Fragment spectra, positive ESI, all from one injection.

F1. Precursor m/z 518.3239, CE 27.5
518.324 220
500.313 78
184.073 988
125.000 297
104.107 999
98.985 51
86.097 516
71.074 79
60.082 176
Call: LPC 18:3, C26H48NO7P, [M+H]+; lysophosphatidylcholine by its class-specific fragments.

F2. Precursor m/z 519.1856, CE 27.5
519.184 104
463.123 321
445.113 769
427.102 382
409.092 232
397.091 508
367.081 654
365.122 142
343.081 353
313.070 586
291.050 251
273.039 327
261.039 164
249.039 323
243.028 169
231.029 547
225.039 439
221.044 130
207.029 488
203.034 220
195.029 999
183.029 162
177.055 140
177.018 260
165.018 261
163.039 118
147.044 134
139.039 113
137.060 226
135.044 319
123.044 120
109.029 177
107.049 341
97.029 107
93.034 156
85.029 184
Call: Fragment formulas: 445.113 C22H21O10+, 313.070 C17H13O6+, 231.029 C12H7O5+, 225.039 C10H9O6+, 207.029 C10H7O5+, 195.029 C9H7O5+. C26H31O11+; most likely C26H30O11 as [M+H]+. No structure assigned. (p = 0.94).

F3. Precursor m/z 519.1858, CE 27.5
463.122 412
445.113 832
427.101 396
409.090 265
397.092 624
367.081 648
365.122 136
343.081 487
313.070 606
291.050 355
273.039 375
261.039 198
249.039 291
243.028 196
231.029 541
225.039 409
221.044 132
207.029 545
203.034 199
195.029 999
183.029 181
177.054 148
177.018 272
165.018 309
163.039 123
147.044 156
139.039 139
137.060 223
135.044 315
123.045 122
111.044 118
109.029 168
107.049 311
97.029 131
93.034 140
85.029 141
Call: C26H31O11+; most likely C26H30O11 as [M+H]+. No structure assigned. (p = 0.94).

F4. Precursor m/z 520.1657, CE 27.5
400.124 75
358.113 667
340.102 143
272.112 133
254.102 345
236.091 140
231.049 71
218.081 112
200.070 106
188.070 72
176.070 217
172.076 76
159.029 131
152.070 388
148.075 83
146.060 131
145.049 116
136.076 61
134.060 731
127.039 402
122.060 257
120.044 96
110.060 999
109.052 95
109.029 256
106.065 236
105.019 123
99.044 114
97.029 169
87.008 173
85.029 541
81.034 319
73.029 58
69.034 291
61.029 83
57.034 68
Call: The ion is C21H30NO14+. (p = 0.98).

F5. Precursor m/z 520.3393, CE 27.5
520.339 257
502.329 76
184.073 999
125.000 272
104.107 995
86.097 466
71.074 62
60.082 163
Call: Main product ions: 184.073 C5H15NO4P+, 125.000 C2H6O4P+, 104.107 C5H14NO+, 86.097 C5H12N+. Lipid: LPC 18:2 (C26H50NO7P, [M+H]+).

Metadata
Source given for the study: Cyperus rotundus
Mass spectrometer: Q Exactive
Project: Reference metabolome of Cyperus rotundus, several tissues, redundant spectra removed
